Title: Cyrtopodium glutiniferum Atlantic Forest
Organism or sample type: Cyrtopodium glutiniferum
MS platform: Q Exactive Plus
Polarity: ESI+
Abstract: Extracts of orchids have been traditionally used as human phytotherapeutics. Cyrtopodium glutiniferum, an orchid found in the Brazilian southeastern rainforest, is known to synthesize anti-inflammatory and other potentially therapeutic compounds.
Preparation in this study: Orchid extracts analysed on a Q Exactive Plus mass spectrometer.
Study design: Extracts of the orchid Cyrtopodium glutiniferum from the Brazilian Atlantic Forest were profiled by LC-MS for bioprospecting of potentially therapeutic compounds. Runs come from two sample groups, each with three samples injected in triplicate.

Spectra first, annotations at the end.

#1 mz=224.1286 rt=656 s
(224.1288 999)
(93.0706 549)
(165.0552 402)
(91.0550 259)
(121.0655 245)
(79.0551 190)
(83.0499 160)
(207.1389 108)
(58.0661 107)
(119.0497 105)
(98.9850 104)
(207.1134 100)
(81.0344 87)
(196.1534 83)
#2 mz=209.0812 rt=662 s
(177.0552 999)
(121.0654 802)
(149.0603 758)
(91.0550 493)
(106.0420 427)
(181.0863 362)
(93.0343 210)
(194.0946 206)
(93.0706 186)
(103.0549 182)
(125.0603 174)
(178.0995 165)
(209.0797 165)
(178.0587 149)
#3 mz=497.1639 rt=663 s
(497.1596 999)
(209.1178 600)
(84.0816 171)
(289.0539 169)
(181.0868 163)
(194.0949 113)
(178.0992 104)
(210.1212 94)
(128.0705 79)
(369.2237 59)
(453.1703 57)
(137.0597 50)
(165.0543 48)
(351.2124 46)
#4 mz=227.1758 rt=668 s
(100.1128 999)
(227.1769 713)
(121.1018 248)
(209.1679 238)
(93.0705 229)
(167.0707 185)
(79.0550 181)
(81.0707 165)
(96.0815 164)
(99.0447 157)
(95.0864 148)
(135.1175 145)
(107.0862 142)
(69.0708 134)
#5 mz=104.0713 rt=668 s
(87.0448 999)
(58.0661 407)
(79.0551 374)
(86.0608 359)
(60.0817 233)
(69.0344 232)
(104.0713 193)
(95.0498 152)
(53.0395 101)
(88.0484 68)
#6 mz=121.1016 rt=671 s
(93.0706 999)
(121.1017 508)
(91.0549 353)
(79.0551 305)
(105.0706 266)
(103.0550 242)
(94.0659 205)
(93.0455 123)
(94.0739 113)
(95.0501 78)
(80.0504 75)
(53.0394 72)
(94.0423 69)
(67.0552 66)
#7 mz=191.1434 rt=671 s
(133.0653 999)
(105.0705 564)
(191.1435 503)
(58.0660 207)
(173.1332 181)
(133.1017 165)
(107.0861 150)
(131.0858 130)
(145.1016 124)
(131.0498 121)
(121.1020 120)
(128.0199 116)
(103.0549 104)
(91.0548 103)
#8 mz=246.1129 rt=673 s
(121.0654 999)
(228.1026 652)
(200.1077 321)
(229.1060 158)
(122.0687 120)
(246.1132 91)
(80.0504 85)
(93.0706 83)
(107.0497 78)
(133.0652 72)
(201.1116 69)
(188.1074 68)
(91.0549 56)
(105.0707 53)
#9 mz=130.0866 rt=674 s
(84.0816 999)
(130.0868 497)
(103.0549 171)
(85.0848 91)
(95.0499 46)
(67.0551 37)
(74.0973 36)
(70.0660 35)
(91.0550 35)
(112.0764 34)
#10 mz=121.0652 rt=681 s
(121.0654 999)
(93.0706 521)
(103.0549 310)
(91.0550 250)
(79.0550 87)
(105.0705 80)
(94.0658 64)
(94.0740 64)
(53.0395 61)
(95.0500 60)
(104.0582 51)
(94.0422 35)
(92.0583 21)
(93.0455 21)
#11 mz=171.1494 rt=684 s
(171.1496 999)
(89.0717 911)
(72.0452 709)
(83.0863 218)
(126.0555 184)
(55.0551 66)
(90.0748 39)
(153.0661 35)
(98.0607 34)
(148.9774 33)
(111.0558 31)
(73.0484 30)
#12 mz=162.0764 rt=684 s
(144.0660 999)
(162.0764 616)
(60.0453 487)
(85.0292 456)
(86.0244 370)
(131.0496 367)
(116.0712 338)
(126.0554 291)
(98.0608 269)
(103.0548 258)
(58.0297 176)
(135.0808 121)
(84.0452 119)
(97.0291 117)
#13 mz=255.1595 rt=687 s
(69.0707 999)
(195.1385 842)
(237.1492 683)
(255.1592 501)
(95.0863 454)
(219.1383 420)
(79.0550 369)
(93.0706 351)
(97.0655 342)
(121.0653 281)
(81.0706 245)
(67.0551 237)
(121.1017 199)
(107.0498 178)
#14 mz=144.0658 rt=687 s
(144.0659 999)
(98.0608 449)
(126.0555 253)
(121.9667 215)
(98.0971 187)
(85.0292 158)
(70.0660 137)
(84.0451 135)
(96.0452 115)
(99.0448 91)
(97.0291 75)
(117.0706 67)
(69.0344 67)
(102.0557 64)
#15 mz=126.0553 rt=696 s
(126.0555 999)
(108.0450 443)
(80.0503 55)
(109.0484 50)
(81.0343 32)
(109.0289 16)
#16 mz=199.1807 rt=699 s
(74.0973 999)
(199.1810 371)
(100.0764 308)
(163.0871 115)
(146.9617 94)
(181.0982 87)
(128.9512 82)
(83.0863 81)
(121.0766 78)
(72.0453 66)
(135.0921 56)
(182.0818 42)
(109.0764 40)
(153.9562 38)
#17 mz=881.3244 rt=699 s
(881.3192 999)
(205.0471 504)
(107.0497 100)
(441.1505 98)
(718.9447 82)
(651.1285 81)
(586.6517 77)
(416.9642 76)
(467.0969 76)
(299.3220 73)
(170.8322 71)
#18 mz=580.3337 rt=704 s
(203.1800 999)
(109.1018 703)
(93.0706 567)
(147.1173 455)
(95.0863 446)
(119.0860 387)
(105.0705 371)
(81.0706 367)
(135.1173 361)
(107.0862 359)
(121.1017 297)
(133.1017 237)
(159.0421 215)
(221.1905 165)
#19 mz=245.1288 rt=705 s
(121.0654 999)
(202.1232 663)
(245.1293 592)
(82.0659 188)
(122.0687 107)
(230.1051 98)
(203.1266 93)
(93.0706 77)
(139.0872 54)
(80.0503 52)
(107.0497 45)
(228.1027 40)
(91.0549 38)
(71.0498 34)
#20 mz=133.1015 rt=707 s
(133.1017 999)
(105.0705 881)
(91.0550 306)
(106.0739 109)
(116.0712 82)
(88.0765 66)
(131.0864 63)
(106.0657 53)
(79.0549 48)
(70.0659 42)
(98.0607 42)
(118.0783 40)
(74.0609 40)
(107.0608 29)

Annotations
1 (224.1286): Ion formula C12H18NO3+; adduct and structure open. Estimated probability 0.98.
Fragment ions: 58.0661 C3H8N+; 79.0551 C6H7+; 81.0344 C5H5O+; 83.0499 C5H7O+; 91.0550 C7H7+; 93.0706 C7H9+; 119.0497 C8H7O+; 121.0655 C8H9O+; 165.0552 C9H9O3+ loss of C3H9N; 224.1288 C12H18NO3+ (precursor)
2 (209.0812): Ion formula C11H13O4+; adduct and structure open.
Fragment ions: 91.0550 C7H7+; 93.0343 C6H5O+; 93.0706 C7H9+; 103.0549 C8H7+; 106.0420 C7H6O+•; 121.0654 C8H9O+ loss of C3H4O3; 125.0603 C7H9O2+ loss of C4H4O2; 149.0603 C9H9O2+ loss of C2H4O2; 177.0552 C10H9O3+ loss of CH4O; 181.0863 C10H13O3+ loss of CO; 209.0797 C11H13O4+ (precursor)
3 (497.1639): No annotation.
4 (227.1758): Ion formula probably C12H23N2O2+.
Fragment ions: 69.0708 C5H9+; 79.0550 C6H7+; 81.0707 C6H9+; 93.0705 C7H9+; 95.0864 C7H11+; 96.0815 C6H10N+; 99.0447 C5H7O2+; 100.1128 C6H14N+; 107.0862 C8H11+; 121.1018 C9H13+; 135.1175 C10H15+ loss of C2H8N2O2; 227.1769 C12H23N2O2+ (precursor)
5 (104.0713): Likely formula C4H9NO2 ([M+H]+, ion C4H10NO2+). Estimated probability 0.99.
Candidates for C4H9NO2 [M+H]+, with the chance of each: gamma-Aminobutyric acid, NCCCC(=O)O (0.16); none of these (0.84)
Fragment ions: 58.0661 C3H8N+ loss of CH2O2; 60.0817 C3H10N+ loss of CO2; 69.0344 C4H5O+ loss of H2O + NH3; 86.0608 C4H8NO+ loss of H2O; 87.0448 C4H7O2+ loss of NH3; 104.0713 C4H10NO2+ (precursor)
6 (121.1016): Ion formula C9H13+; adduct and structure open. Estimated probability 0.96.
Fragment ions: 53.0394 C4H5+ loss of C5H8; 67.0552 C5H7+ loss of C4H6; 79.0551 C6H7+ loss of C3H6; 91.0549 C7H7+ loss of C2H6; 93.0706 C7H9+ loss of C2H4; 105.0706 C8H9+ loss of CH4; 121.1017 C9H13+ (precursor)
7 (191.1434): Ion formula C13H19O+; adduct and structure open.
Fragment ions: 91.0548 C7H7+; 103.0549 C8H7+ loss of C5H12O; 105.0705 C8H9+ loss of C5H10O; 107.0861 C8H11+ loss of C5H8O; 121.1020 C9H13+ loss of C4H6O; 131.0858 C10H11+ loss of C3H8O; 133.0653 C9H9O+ loss of C4H10; 133.1017 C10H13+ loss of C3H6O; 145.1016 C11H13+ loss of C2H6O; 173.1332 C13H17+ loss of H2O; 191.1435 C13H19O+ (precursor)
8 (246.1129): Ion formula C14H16NO3+; adduct and structure open.
Fragment ions: 80.0504 C5H6N+; 91.0549 C7H7+; 93.0706 C7H9+; 105.0707 C8H9+; 107.0497 C7H7O+; 121.0654 C8H9O+; 133.0652 C9H9O+; 188.1074 C12H14NO+ loss of C2H2O2; 200.1077 C13H14NO+ loss of CH2O2; 228.1026 C14H14NO2+ loss of H2O; 246.1132 C14H16NO3+ (precursor)
9 (130.0866): Likely formula C6H11NO2 ([M+H]+, ion C6H12NO2+). Estimated probability 0.91.
Fragment ions: 84.0816 C5H10N+ loss of CH2O2; 95.0499 C6H7O+ loss of H2O + NH3; 130.0868 C6H12NO2+ (precursor)
10 (121.0652): Ion formula C8H9O+; adduct and structure open.
Fragment ions: 53.0395 C4H5+ loss of C4H4O; 79.0550 C6H7+ loss of C2H2O; 91.0550 C7H7+ loss of CH2O; 93.0706 C7H9+ loss of CO; 95.0500 C6H7O+ loss of C2H2; 103.0549 C8H7+ loss of H2O; 121.0654 C8H9O+ (precursor)
11 (171.1494): Likely formula C9H18N2O ([M+H]+, ion C9H19N2O+). Estimated probability 0.95.
Candidates for C9H18N2O [M+H]+, with the chance of each: 3-Cyclohexyl-1,1-dimethylurea, CN(C)C(=O)NC1CCCCC1 (0.20); none of these (0.80)
Fragment ions: 55.0551 C4H7+; 72.0452 C3H6NO+ loss of C6H13N; 83.0863 C6H11+ loss of C3H8N2O; 89.0717 C3H9N2O+ loss of C6H10; 171.1496 C9H19N2O+ (precursor)
12 (162.0764): Ion formula C6H12NO4+; adduct and structure open.
Candidates, with the chance of each: 2-amino-3,4,5,6-tetrahydroxyhexanal, NC(C=O)C(O)C(O)C(O)CO as [M+H-H2O]+ (0.11); Glucosamine, NC1C(O)OC(CO)C(O)C1O as [M+H-H2O]+ (0.05); 3-amino-2,3-dideoxy-scyllo-inosose, NC1CC(=O)C(O)C(O)C1O as [M+H]+ (0.03); none of these (0.81)
Fragment ions: 58.0297 C2H4NO+; 60.0453 C2H6NO+; 84.0452 C4H6NO+ loss of C2H6O3; 85.0292 C4H5O2+ loss of C2H7NO2; 86.0244 C3H4NO2+ loss of C3H8O2; 97.0291 C5H5O2+ loss of CH7NO2; 98.0608 C5H8NO+ loss of CH2O2 + H2O; 116.0712 C5H10NO2+ loss of CH2O2; 126.0554 C6H8NO2+ loss of 2 H2O; 144.0660 C6H10NO3+ loss of H2O; 162.0764 C6H12NO4+ (precursor)
13 (255.1595): Ion formula C14H23O4+; adduct and structure open.
Fragment ions: 67.0551 C5H7+; 69.0707 C5H9+; 79.0550 C6H7+; 81.0706 C6H9+; 93.0706 C7H9+; 95.0863 C7H11+; 97.0655 C6H9O+; 107.0498 C7H7O+; 121.0653 C8H9O+; 121.1017 C9H13+; 195.1385 C12H19O2+ loss of C2H4O2; 219.1383 C14H19O2+ loss of 2 H2O; 237.1492 C14H21O3+ loss of H2O; 255.1592 C14H23O4+ (precursor)
14 (144.0658): Ion formula C6H10NO3+; adduct and structure open. Estimated probability 1.00. Co-elutes with 12, which gives this ion as a fragment: possibly formed in the source.
Fragment ions: 69.0344 C4H5O+ loss of C2H5NO2; 70.0660 C4H8N+ loss of C2H2O3; 84.0451 C4H6NO+ loss of C2H4O2; 85.0292 C4H5O2+ loss of C2H5NO; 96.0452 C5H6NO+ loss of CH4O2; 97.0291 C5H5O2+ loss of CH5NO; 98.0608 C5H8NO+ loss of CH2O2; 99.0448 C5H7O2+ loss of CH3NO; 102.0557 C4H8NO2+ loss of C2H2O; 126.0555 C6H8NO2+ loss of H2O; 144.0659 C6H10NO3+ (precursor)
15 (126.0553): Ion formula C6H8NO2+; adduct and structure open.
Fragment ions: 80.0503 C5H6N+ loss of CH2O2; 81.0343 C5H5O+ loss of CH3NO; 108.0450 C6H6NO+ loss of H2O; 126.0555 C6H8NO2+ (precursor)
16 (199.1807): Likely formula C11H22N2O ([M+H]+, ion C11H23N2O+).
Candidates for C11H22N2O [M+H]+, with the chance of each: 3-cyclohexyl-1,1-diethylurea, CCN(CC)C(=O)NC1CCCCC1 (0.17); 3-(cyclopentylmethyl)-1,1-diethylurea, CCN(CC)C(=O)NCC1CCCC1 (0.05); none of these (0.78)
Fragment ions: 72.0453 C3H6NO+; 74.0973 C4H12N+; 83.0863 C6H11+; 100.0764 C5H10NO+ loss of C6H13N; 109.0764 C6H9N2+ loss of C5H14O; 199.1810 C11H23N2O+ (precursor)
17 (881.3244): Not annotated.
18 (580.3337): Likely formula C27H46O12 ([M+NH4]+, ion C27H50NO12+). Likely class: Prenol lipids. Estimated probability 0.97.
Fragment ions: 81.0706 C6H9+; 93.0706 C7H9+; 95.0863 C7H11+; 105.0705 C8H9+; 107.0862 C8H11+; 109.1018 C8H13+; 119.0860 C9H11+; 121.1017 C9H13+; 133.1017 C10H13+; 135.1173 C10H15+; 147.1173 C11H15+; 203.1800 C15H23+; 221.1905 C15H25O+
19 (245.1288): Ion formula C14H17N2O2+; adduct and structure open. Estimated probability 0.98.
Candidates for C14H16N2O2 [M+H]+, with the chance of each: N-[2-(4-hydroxyphenyl)ethyl]-1-methylpyrrole-2-carboxamide, Cn1cccc1C(=O)NCCc1ccc(O)cc1 (0.05); 1-[2-(4-hydroxyphenyl)ethyl]-4H-pyridine-3-carboxamide, NC(=O)C1=CN(CCc2ccc(O)cc2)C=CC1 (0.05); none of these (0.90)
Fragment ions: 80.0503 C5H6N+; 82.0659 C5H8N+; 93.0706 C7H9+; 107.0497 C7H7O+; 121.0654 C8H9O+; 139.0872 C7H11N2O+; 202.1232 C13H16NO+ loss of HNCO; 245.1293 C14H17N2O2+ (precursor)
20 (133.1015): Ion formula C10H13+; adduct and structure open. May be an in-source fragment. Estimated probability 1.00.
Fragment ions: 79.0549 C6H7+ loss of C4H6; 91.0550 C7H7+ loss of C3H6; 105.0705 C8H9+ loss of C2H4; 133.1017 C10H13+ (precursor)
